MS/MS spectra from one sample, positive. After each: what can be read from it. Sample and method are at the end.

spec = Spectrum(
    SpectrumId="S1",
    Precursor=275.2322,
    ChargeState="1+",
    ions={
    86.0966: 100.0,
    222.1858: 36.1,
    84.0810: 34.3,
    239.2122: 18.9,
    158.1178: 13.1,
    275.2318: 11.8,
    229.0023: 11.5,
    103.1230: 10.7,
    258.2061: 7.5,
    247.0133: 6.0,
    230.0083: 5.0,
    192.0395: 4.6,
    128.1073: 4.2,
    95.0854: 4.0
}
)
Likely formula C14H30N2O3 ([M+H]+, ion C14H31N2O3+). Confidence 0.75. tR 0.9 min.
Peaks:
  m/z 275.2318 C14H31N2O3+ precursor
  m/z 258.2061 C14H28NO3+
  m/z 239.2122 C14H27N2O+
  m/z 222.1858 C14H24NO+
  m/z 158.1178 C8H16NO2+
  m/z 128.1073 C7H14NO+
  m/z 103.1230 C5H15N2+
  m/z 95.0854 C7H11+
  m/z 86.0966 C5H12N+
  m/z 84.0810 C5H10N+

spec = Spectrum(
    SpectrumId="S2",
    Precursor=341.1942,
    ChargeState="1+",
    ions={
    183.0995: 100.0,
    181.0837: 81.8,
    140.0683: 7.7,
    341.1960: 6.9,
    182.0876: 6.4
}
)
No annotation. tR 1.0 min.

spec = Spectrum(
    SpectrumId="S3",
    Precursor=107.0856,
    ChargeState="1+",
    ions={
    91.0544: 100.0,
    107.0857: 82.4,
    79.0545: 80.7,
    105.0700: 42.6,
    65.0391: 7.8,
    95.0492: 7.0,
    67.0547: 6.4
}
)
Composition C8H11+; not identified further. Confidence 1.00. tR 1.0 min.
Peaks:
  m/z 107.0857 C8H11+ precursor
  m/z 91.0544 C7H7+
  m/z 79.0545 C6H7+
  m/z 67.0547 C5H7+
  m/z 65.0391 C5H5+

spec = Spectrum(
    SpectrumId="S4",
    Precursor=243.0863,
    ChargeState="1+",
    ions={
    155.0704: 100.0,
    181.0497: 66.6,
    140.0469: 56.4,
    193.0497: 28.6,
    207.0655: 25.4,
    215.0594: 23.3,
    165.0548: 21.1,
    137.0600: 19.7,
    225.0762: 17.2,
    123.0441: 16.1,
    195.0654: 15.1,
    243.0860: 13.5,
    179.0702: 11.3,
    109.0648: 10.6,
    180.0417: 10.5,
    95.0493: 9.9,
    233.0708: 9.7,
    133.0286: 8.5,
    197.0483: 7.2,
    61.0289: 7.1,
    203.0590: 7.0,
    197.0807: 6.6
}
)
Likely formula C11H14O6 ([M+H]+, ion C11H15O6+). Class: Organooxygen compounds. Confidence 0.99. tR 1.1 min.
Candidates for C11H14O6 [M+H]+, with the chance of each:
  2,3-dihydroxy-1-(4-hydroxy-3,5-dimethoxyphenyl)propan-1-one, COc1cc(C(=O)C(O)CO)cc(OC)c1O (48%)
  methyl 2-hydroxy-2-(4-hydroxy-3,5-dimethoxyphenyl)acetate, COC(=O)C(O)c1cc(OC)c(O)c(OC)c1 (4%)
  other (48%)
Peaks:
  m/z 243.0860 C11H15O6+ precursor
  m/z 225.0762 C11H13O5+
  m/z 207.0655 C11H11O4+
  m/z 197.0807 C10H13O4+
  m/z 195.0654 C10H11O4+
  m/z 193.0497 C10H9O4+
  m/z 181.0497 C9H9O4+
  m/z 180.0417 C9H8O4+•
  m/z 179.0702 C10H11O3+
  m/z 165.0548 C9H9O3+
  m/z 155.0704 C8H11O3+
  m/z 140.0469 C7H8O3+•
  m/z 137.0600 C8H9O2+
  m/z 133.0286 C8H5O2+
  m/z 123.0441 C7H7O2+
  m/z 109.0648 C7H9O+
  m/z 95.0493 C6H7O+
  m/z 61.0289 C2H5O2+

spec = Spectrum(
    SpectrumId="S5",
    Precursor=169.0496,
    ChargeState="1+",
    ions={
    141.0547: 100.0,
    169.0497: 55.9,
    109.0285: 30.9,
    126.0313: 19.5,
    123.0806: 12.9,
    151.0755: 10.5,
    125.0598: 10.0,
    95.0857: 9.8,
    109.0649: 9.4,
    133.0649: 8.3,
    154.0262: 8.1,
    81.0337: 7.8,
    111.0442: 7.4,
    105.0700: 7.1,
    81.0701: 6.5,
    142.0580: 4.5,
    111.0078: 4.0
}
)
Likely formula C8H8O4 ([M+H]+, ion C8H9O4+). Confidence 0.97. tR 1.1 min.
Candidates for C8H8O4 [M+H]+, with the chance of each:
  2,6-Dimethoxyquinone, COC1=CC(=O)C=C(OC)C1=O (18%)
  2,5-Dimethoxy-1,4-benzoquinone, COC1=CC(=O)C(OC)=CC1=O (14%)
  4,5-dimethoxycyclohexa-3,5-diene-1,2-dione, COC1=CC(=O)C(=O)C=C1OC (5%)
  3,5-dimethoxycyclohexa-3,5-diene-1,2-dione, COC1=CC(=O)C(=O)C(OC)=C1 (4%)
  other (59%)
Peaks:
  m/z 169.0497 C8H9O4+ precursor
  m/z 141.0547 C7H9O3+
  m/z 126.0313 C6H6O3+•
  m/z 125.0598 C7H9O2+
  m/z 111.0442 C6H7O2+
  m/z 111.0078 C5H3O3+
  m/z 109.0285 C6H5O2+
  m/z 81.0701 C6H9+
  m/z 81.0337 C5H5O+

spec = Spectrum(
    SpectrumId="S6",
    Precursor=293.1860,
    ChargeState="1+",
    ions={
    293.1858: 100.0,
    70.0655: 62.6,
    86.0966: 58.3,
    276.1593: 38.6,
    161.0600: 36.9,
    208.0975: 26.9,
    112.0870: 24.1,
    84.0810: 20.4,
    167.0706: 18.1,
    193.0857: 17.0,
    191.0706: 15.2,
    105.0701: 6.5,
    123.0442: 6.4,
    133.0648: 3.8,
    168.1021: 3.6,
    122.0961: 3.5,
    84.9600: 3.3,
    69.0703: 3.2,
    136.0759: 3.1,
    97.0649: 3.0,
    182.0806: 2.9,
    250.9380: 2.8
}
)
Composition C16H25N2O3+; not identified further. Confidence 0.93. tR 1.1 min.
Peaks:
  m/z 293.1858 C16H25N2O3+ precursor
  m/z 276.1593 C16H22NO3+
  m/z 208.0975 C11H14NO3+
  m/z 193.0857 C11H13O3+
  m/z 191.0706 C11H11O3+
  m/z 182.0806 C9H12NO3+
  m/z 168.1021 C9H14NO2+
  m/z 167.0706 C9H11O3+
  m/z 161.0600 C10H9O2+
  m/z 136.0759 C8H10NO+
  m/z 133.0648 C9H9O+
  m/z 123.0442 C7H7O2+
  m/z 122.0961 C8H12N+
  m/z 105.0701 C8H9+
  m/z 97.0649 C6H9O+
  m/z 86.0966 C5H12N+
  m/z 84.0810 C5H10N+
  m/z 70.0655 C4H8N+
  m/z 69.0703 C5H9+

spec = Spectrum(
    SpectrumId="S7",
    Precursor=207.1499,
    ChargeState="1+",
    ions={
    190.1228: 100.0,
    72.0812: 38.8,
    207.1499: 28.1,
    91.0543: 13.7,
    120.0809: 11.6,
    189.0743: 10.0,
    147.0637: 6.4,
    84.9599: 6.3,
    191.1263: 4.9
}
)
Likely formula C12H18N2O ([M+H]+, ion C12H19N2O+). Class: Benzene and substituted derivatives. Confidence 0.97. tR 1.2 min.
Candidates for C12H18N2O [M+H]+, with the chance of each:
  N-(4-aminobutyl)-2-phenylacetamide, NCCCCNC(=O)Cc1ccccc1 (in silico) (22%)
  other (78%)
Peaks:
  m/z 207.1499 C12H19N2O+ precursor
  m/z 190.1228 C12H16NO+
  m/z 120.0809 C8H10N+
  m/z 91.0543 C7H7+
  m/z 72.0812 C4H10N+

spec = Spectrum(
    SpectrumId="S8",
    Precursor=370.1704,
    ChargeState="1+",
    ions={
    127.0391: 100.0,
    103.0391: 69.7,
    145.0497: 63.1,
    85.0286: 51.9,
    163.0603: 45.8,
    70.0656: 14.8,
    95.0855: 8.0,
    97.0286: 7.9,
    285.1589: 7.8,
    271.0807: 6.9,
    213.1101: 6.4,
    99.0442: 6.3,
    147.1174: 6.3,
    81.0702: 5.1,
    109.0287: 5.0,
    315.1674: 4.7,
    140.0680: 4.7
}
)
Likely formula C14H24O10 ([M+NH4]+, ion C14H28NO10+). Class: Saccharolipids. Confidence 0.98. tR 1.2 min.
Candidates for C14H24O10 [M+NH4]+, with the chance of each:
  CCOC1OC(COC(=O)CC(C)(O)CC(=O)O)C(O)C(O)C1O (23%)
  CCOC1OC(CO)C(OC(=O)CC(C)(O)CC(=O)O)C(O)C1O (7%)
  other (70%)
Peaks:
  m/z 271.0807 C12H15O7+
  m/z 163.0603 C6H11O5+
  m/z 147.1174 C11H15+
  m/z 145.0497 C6H9O4+
  m/z 127.0391 C6H7O3+
  m/z 109.0287 C6H5O2+
  m/z 103.0391 C4H7O3+
  m/z 99.0442 C5H7O2+
  m/z 97.0286 C5H5O2+
  m/z 95.0855 C7H11+
  m/z 85.0286 C4H5O2+
  m/z 81.0702 C6H9+

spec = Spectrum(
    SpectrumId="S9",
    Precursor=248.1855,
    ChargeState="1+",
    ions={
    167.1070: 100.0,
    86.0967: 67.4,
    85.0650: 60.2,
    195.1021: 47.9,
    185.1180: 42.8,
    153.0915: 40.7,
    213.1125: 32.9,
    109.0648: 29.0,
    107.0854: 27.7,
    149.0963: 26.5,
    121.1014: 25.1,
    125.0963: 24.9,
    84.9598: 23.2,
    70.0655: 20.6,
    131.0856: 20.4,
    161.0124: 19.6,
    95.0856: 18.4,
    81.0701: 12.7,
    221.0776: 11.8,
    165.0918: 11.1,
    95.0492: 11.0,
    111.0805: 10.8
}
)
Composition C12H26NO4+; not identified further. Confidence 0.98. tR 1.2 min.
Peaks:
  m/z 185.1180 C10H17O3+
  m/z 167.1070 C10H15O2+
  m/z 153.0915 C9H13O2+
  m/z 149.0963 C10H13O+
  m/z 131.0856 C10H11+
  m/z 111.0805 C7H11O+
  m/z 109.0648 C7H9O+
  m/z 107.0854 C8H11+
  m/z 95.0856 C7H11+
  m/z 95.0492 C6H7O+
  m/z 85.0650 C5H9O+
  m/z 81.0701 C6H9+

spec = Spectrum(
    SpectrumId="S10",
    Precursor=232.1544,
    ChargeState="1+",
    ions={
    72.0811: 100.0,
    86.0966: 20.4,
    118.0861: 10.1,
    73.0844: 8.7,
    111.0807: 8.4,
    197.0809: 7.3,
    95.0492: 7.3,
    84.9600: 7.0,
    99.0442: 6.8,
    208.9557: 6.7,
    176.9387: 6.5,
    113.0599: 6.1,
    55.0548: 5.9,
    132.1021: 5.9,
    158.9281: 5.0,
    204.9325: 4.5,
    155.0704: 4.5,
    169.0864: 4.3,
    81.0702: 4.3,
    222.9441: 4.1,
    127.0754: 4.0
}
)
Composition C11H22NO4+; not identified further. Confidence 1.00. tR 1.2 min.
Peaks:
  m/z 169.0864 C9H13O3+
  m/z 155.0704 C8H11O3+
  m/z 132.1021 C6H14NO2+
  m/z 127.0754 C7H11O2+
  m/z 118.0861 C5H12NO2+
  m/z 113.0599 C6H9O2+
  m/z 111.0807 C7H11O+
  m/z 99.0442 C5H7O2+
  m/z 95.0492 C6H7O+
  m/z 86.0966 C5H12N+
  m/z 81.0702 C6H9+
  m/z 72.0811 C4H10N+
  m/z 55.0548 C4H7+

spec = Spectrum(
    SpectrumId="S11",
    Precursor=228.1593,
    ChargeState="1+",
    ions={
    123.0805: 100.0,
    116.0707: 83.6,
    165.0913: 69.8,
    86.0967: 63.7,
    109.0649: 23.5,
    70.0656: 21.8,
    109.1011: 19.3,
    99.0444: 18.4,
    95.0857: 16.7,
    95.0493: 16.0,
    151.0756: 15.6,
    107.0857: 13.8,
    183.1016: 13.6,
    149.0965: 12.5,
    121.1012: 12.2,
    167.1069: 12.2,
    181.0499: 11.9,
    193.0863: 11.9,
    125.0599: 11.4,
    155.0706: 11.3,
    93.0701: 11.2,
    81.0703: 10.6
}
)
Composition C12H22NO3+; not identified further. Confidence 1.00. tR 1.3 min.
Peaks:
  m/z 183.1016 C10H15O3+
  m/z 167.1069 C10H15O2+
  m/z 165.0913 C10H13O2+
  m/z 155.0706 C8H11O3+
  m/z 151.0756 C9H11O2+
  m/z 149.0965 C10H13O+
  m/z 125.0599 C7H9O2+
  m/z 109.1011 C8H13+
  m/z 109.0649 C7H9O+
  m/z 107.0857 C8H11+
  m/z 99.0444 C5H7O2+
  m/z 95.0857 C7H11+
  m/z 95.0493 C6H7O+
  m/z 93.0701 C7H9+
  m/z 81.0703 C6H9+

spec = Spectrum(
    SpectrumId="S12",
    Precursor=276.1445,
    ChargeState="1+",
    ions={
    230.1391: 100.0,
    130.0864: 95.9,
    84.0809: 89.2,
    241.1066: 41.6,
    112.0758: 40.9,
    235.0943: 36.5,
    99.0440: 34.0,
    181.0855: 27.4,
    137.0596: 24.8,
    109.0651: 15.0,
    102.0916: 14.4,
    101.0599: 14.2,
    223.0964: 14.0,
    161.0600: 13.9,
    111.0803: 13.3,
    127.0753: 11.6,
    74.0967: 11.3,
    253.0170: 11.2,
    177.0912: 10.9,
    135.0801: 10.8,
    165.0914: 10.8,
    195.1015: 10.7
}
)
Composition C12H22NO6+; not identified further. Confidence 0.91. tR 1.4 min.
Peaks:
  m/z 241.1066 C12H17O5+
  m/z 230.1391 C11H20NO4+
  m/z 223.0964 C12H15O4+
  m/z 195.1015 C11H15O3+
  m/z 181.0855 C10H13O3+
  m/z 177.0912 C11H13O2+
  m/z 165.0914 C10H13O2+
  m/z 161.0600 C10H9O2+
  m/z 137.0596 C8H9O2+
  m/z 135.0801 C9H11O+
  m/z 130.0864 C6H12NO2+
  m/z 127.0753 C7H11O2+
  m/z 112.0758 C6H10NO+
  m/z 111.0803 C7H11O+
  m/z 109.0651 C7H9O+
  m/z 102.0916 C5H12NO+
  m/z 101.0599 C5H9O2+
  m/z 99.0440 C5H7O2+
  m/z 84.0809 C5H10N+
  m/z 74.0967 C4H12N+

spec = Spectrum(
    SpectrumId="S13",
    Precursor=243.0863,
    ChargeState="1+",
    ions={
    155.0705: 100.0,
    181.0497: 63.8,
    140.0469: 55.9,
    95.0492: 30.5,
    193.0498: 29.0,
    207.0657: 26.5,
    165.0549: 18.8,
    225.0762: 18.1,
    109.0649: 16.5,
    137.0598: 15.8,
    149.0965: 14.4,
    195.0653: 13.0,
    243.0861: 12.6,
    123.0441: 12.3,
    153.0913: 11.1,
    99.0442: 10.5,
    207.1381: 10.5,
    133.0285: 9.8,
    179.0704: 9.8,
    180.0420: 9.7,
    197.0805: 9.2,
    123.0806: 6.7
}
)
Likely formula C11H14O6 ([M+H]+, ion C11H15O6+). Class: Organooxygen compounds. Confidence 0.97. tR 1.4 min.
Candidates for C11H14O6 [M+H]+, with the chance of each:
  2,3-dihydroxy-1-(4-hydroxy-3,5-dimethoxyphenyl)propan-1-one, COc1cc(C(=O)C(O)CO)cc(OC)c1O (48%)
  methyl 2-hydroxy-2-(4-hydroxy-3,5-dimethoxyphenyl)acetate, COC(=O)C(O)c1cc(OC)c(O)c(OC)c1 (4%)
  other (48%)
Peaks:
  m/z 243.0861 C11H15O6+ precursor
  m/z 225.0762 C11H13O5+
  m/z 207.0657 C11H11O4+
  m/z 197.0805 C10H13O4+
  m/z 195.0653 C10H11O4+
  m/z 193.0498 C10H9O4+
  m/z 181.0497 C9H9O4+
  m/z 179.0704 C10H11O3+
  m/z 165.0549 C9H9O3+
  m/z 155.0705 C8H11O3+
  m/z 153.0913 C9H13O2+
  m/z 140.0469 C7H8O3+•
  m/z 137.0598 C8H9O2+
  m/z 133.0285 C8H5O2+
  m/z 123.0441 C7H7O2+
  m/z 109.0649 C7H9O+
  m/z 99.0442 C5H7O2+
  m/z 95.0492 C6H7O+

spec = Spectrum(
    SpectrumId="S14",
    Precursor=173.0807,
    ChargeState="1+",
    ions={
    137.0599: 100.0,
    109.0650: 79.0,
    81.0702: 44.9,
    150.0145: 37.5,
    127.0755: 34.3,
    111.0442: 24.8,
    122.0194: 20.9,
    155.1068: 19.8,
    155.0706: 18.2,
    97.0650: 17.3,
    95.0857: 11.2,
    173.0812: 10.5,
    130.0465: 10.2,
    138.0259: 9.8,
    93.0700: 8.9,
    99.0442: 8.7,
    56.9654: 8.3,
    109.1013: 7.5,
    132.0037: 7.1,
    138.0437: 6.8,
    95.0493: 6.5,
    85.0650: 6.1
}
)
Composition C8H13O4+; not identified further. Confidence 0.99. tR 1.4 min.
Peaks:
  m/z 173.0812 C8H13O4+ precursor
  m/z 155.0706 C8H11O3+
  m/z 137.0599 C8H9O2+
  m/z 127.0755 C7H11O2+
  m/z 111.0442 C6H7O2+
  m/z 109.0650 C7H9O+
  m/z 99.0442 C5H7O2+
  m/z 97.0650 C6H9O+
  m/z 95.0857 C7H11+
  m/z 95.0493 C6H7O+
  m/z 93.0700 C7H9+
  m/z 85.0650 C5H9O+
  m/z 81.0702 C6H9+

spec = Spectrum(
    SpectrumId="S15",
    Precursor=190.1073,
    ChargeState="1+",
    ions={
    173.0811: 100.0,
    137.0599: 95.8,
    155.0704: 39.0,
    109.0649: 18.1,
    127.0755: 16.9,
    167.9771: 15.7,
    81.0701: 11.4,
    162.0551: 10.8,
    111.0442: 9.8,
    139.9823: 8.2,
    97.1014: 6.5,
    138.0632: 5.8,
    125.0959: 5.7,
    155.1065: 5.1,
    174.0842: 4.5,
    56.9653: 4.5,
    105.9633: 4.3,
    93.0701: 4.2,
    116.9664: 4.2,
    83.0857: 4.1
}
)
Composition C8H16NO4+; not identified further. Confidence 1.00. tR 1.4 min.
Peaks:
  m/z 173.0811 C8H13O4+
  m/z 155.0704 C8H11O3+
  m/z 137.0599 C8H9O2+
  m/z 127.0755 C7H11O2+
  m/z 111.0442 C6H7O2+
  m/z 109.0649 C7H9O+
  m/z 97.1014 C7H13+
  m/z 93.0701 C7H9+
  m/z 83.0857 C6H11+
  m/z 81.0701 C6H9+

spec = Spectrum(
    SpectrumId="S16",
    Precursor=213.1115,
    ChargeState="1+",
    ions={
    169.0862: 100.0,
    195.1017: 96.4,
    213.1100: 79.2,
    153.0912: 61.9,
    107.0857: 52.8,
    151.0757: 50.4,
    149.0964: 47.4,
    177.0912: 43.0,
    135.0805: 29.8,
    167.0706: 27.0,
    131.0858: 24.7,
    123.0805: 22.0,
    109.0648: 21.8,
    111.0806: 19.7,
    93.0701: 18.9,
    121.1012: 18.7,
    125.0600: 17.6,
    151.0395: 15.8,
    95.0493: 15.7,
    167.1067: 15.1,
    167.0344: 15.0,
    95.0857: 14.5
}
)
Not annotated. tR 1.4 min.

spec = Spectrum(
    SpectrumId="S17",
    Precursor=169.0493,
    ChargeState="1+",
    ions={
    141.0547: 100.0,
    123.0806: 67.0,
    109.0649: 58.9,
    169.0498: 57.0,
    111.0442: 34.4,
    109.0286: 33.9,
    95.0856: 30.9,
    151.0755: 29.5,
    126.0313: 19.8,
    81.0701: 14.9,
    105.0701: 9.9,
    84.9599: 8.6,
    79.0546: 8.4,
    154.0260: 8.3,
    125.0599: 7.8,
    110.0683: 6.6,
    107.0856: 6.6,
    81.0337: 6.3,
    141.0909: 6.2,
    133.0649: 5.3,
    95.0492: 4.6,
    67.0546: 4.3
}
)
Likely formula C8H8O4 ([M+H]+, ion C8H9O4+). Confidence 0.96. tR 1.5 min.
Candidates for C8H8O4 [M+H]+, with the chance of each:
  2,6-Dimethoxyquinone, COC1=CC(=O)C=C(OC)C1=O (18%)
  2,5-Dimethoxy-1,4-benzoquinone, COC1=CC(=O)C(OC)=CC1=O (14%)
  4,5-dimethoxycyclohexa-3,5-diene-1,2-dione, COC1=CC(=O)C(=O)C=C1OC (5%)
  3,5-dimethoxycyclohexa-3,5-diene-1,2-dione, COC1=CC(=O)C(=O)C(OC)=C1 (4%)
  other (59%)
Peaks:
  m/z 169.0498 C8H9O4+ precursor
  m/z 141.0547 C7H9O3+
  m/z 126.0313 C6H6O3+•
  m/z 125.0599 C7H9O2+
  m/z 111.0442 C6H7O2+
  m/z 109.0286 C6H5O2+
  m/z 95.0492 C6H7O+
  m/z 81.0701 C6H9+
  m/z 81.0337 C5H5O+
  m/z 79.0546 C6H7+
  m/z 67.0546 C5H7+

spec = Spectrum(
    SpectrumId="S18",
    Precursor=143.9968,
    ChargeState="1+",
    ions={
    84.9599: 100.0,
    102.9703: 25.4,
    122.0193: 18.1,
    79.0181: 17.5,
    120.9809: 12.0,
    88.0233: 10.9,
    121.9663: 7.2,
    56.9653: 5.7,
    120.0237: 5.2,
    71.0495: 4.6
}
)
Not annotated. tR 1.5 min.

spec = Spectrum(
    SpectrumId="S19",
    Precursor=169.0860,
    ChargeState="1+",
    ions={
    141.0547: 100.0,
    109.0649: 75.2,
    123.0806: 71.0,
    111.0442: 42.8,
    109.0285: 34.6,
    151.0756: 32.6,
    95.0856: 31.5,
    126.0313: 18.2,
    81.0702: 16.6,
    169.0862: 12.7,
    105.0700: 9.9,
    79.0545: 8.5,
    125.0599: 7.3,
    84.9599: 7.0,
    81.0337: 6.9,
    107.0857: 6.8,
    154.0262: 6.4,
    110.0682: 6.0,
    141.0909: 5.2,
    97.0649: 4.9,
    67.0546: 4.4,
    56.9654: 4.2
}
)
Composition C9H13O3+; not identified further. Confidence 1.00. tR 1.5 min.
Peaks:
  m/z 169.0862 C9H13O3+ precursor
  m/z 151.0756 C9H11O2+
  m/z 141.0909 C8H13O2+
  m/z 141.0547 C7H9O3+
  m/z 126.0313 C6H6O3+•
  m/z 125.0599 C7H9O2+
  m/z 111.0442 C6H7O2+
  m/z 109.0649 C7H9O+
  m/z 109.0285 C6H5O2+
  m/z 107.0857 C8H11+
  m/z 105.0700 C8H9+
  m/z 97.0649 C6H9O+
  m/z 95.0856 C7H11+
  m/z 81.0702 C6H9+
  m/z 81.0337 C5H5O+
  m/z 79.0545 C6H7+
  m/z 67.0546 C5H7+

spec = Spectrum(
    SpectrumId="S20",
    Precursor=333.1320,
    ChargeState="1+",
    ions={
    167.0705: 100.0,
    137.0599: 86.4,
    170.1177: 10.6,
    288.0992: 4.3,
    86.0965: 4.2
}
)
Composition C18H21O6+; not identified further. Confidence 0.99. tR 1.5 min.
Peaks:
  m/z 167.0705 C9H11O3+
  m/z 137.0599 C8H9O2+

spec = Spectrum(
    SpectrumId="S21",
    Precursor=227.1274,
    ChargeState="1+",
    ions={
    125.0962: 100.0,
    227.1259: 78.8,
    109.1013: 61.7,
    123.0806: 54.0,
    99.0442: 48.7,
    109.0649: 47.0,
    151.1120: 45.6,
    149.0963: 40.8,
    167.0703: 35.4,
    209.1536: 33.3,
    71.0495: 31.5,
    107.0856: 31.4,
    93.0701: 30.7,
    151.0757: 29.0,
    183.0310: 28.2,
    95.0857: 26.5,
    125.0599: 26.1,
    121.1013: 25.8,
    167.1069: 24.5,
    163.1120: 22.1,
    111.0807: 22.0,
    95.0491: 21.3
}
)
Not annotated. tR 1.5 min.

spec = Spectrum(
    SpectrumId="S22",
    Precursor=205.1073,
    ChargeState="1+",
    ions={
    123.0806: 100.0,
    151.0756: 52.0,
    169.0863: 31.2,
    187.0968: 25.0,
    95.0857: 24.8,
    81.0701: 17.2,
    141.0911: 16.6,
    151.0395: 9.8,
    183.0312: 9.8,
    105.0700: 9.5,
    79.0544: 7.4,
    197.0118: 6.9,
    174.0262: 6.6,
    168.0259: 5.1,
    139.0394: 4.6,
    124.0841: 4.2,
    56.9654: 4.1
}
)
Likely formula C9H16O5 ([M+H]+, ion C9H17O5+). Confidence 0.95. tR 1.6 min.
Peaks:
  m/z 187.0968 C9H15O4+
  m/z 169.0863 C9H13O3+
  m/z 151.0756 C9H11O2+
  m/z 141.0911 C8H13O2+
  m/z 139.0394 C7H7O3+
  m/z 105.0700 C8H9+
  m/z 95.0857 C7H11+
  m/z 81.0701 C6H9+
  m/z 79.0544 C6H7+

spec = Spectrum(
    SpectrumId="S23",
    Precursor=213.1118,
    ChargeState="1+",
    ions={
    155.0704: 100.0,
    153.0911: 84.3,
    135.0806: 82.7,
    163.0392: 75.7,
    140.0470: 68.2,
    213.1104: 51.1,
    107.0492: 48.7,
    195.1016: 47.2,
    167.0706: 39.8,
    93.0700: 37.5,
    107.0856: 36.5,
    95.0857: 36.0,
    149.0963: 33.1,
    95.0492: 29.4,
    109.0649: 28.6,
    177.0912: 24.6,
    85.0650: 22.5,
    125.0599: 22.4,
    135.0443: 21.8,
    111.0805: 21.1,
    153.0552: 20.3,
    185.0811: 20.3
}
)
Not annotated. tR 1.6 min.

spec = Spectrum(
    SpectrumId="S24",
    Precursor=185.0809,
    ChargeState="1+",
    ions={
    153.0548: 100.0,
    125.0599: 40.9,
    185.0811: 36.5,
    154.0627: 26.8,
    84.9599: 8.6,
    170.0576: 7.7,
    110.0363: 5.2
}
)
C9H12O4, seen as [M+H]+. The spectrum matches 3,4,5-Trimethoxyphenol, COc1cc(O)cc(OC)c1OC (MSI level 2). (Phenols) Possibly an in-source product of S23. tR 1.6 min.
Peaks:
  m/z 185.0811 C9H13O4+ precursor
  m/z 154.0627 C8H10O3+•
  m/z 153.0548 C8H9O3+
  m/z 125.0599 C7H9O2+

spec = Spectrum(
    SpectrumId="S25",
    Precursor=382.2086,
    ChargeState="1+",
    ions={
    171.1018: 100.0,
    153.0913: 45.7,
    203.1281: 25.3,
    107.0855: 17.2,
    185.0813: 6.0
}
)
Likely formula C16H28O9 ([M+NH4]+, ion C16H32NO9+). Confidence 0.95. tR 1.7 min.
Peaks:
  m/z 203.1281 C10H19O4+
  m/z 185.0813 C9H13O4+
  m/z 171.1018 C9H15O3+
  m/z 153.0913 C9H13O2+
  m/z 107.0855 C8H11+

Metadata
Sample origin: Homo sapiens
Instrument: Q Exactive
Clinical group: healthy
Extract: ethanol-water (9:1)
Method: C18 positive ESI, Q Exactive
Material: anal region
Project: Amerindians UrbanizationGradient
